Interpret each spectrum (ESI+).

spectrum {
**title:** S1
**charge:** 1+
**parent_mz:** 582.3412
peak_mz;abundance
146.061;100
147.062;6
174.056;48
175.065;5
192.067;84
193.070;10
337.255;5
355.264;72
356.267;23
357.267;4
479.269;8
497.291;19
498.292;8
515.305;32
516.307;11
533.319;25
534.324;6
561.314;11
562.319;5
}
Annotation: C34H48NO7+; most likely C34H47NO7 as [M+H]+. No structure assigned. RT 6.4 min.
Possible structures for C34H47NO7 [M+H]+ (probability): CC(CCC(=O)O)C1CCC2C3C(O)CC4CC(OC(=O)CC5C(=O)Nc6ccccc65)CCC4(C)C3CC(O)C12C (in silico) 0.22; something else 0.78

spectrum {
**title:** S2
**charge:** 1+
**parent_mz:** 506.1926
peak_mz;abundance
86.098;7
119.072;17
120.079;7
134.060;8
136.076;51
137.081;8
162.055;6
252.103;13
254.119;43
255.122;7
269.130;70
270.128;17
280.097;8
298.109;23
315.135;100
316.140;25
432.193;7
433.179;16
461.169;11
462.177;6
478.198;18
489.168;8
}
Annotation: C27H28N3O7+; most likely C27H27N3O7 as [M+H]+. No structure assigned. Class: Carboxylic acids and derivatives. RT 3.2 min.
Possible structures for C27H27N3O7 [M+H]+ (probability): NC1Cc2ccc(O)c(c2)Oc2ccc(cc2)CC(C(=O)O)NC(=O)C(Cc2ccc(O)cc2)NC1=O (in silico) 0.14; NC1Cc2ccc(cc2)Oc2cc(ccc2O)CC(C(=O)O)N=C(O)C(Cc2ccc(O)cc2)N=C1O (in silico) 0.03; something else 0.83

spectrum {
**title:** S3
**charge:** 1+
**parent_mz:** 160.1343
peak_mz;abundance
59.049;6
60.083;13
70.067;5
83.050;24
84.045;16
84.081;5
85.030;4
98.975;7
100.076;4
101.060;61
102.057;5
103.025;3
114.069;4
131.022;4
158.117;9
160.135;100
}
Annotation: The ion is C8H18NO2+. RT 0.3 min.

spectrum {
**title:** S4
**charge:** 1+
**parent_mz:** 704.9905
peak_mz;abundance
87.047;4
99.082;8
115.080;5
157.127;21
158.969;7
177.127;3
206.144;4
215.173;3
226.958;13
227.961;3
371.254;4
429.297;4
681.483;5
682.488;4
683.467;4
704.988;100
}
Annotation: Formula only (level 4): C18H20BrF3N2O19, [M+H]+. RT 10.2 min.

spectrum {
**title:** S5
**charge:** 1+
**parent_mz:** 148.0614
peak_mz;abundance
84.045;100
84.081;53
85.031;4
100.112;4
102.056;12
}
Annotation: Best structure, with high confidence: glutamic acid, NC(CCC(=O)O)C(=O)O (C5H9NO4, [M+H]+). Class: Carboxylic acids and derivatives. RT 0.3 min.
Possible structures for C5H9NO4 [M+H]+ (probability): glutamic acid, NC(CCC(=O)O)C(=O)O 0.98; something else 0.02

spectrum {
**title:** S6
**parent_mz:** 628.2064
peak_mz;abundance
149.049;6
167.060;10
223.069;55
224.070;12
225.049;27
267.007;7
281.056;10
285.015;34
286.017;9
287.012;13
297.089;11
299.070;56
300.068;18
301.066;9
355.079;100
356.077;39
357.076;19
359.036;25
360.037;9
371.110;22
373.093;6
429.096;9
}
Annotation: No annotation. RT 9.2 min.

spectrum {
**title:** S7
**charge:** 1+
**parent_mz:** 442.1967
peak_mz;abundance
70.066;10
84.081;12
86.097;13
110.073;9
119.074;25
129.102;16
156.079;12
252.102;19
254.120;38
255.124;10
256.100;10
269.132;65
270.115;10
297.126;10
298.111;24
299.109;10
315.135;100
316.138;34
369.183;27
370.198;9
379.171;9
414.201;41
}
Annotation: C23H28N3O6+; most likely C23H27N3O6 as [M+H]+. No structure assigned. Class: Carboxylic acids and derivatives. RT 3.1 min.
Possible structures for C23H27N3O6 [M+H]+ (probability): CC(C)C1NC(=O)C(N)Cc2ccc(O)c(c2)Oc2ccc(cc2)CC(C(=O)O)NC1=O (in silico) 0.17; something else 0.83

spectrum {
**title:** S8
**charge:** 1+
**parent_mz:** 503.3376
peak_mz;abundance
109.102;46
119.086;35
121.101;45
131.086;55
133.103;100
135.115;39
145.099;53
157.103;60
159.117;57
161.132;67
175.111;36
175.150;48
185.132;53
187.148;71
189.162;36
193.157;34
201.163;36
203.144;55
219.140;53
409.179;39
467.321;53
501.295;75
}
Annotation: The ion is C30H47O6+. RT 5.2 min.
Possible structures for C30H46O6 [M+H]+ (probability): ilexgeninA, CC1CCC2(C(=O)O)CCC3(C)C(=CCC4C5(C)CCC(O)C(C)(C(=O)O)C5CCC43C)C2C1(C)O 0.06; Medicagenic acid, CC1(C)CCC2(C(=O)O)CCC3(C)C(=CCC4C5(C)CC(O)C(O)C(C)(C(=O)O)C5CCC43C)C2C1 0.05; something else 0.89

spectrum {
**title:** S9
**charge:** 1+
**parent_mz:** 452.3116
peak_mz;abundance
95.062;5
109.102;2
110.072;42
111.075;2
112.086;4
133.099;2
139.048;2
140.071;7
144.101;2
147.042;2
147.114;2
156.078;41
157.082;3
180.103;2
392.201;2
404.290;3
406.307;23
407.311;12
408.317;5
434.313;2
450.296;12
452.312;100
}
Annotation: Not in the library, but it fragments like *NC(Cc1ncc[nH]1)C(=O)O with * = one 18:2 acyl chain offset by +34.0055 = +H2O2. 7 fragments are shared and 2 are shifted. Formula C24H41N3O5, [M+H]+. Treat the relationship as a lead only. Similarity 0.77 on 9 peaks. RT 4.5 min.

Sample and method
Sample origin: Mus musculus
Acquired on: maXis
Study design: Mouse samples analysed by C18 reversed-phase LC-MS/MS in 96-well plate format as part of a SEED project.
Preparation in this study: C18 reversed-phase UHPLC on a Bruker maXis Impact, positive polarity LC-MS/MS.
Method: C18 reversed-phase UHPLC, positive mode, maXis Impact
Study: SEED - select analysis files
Accession: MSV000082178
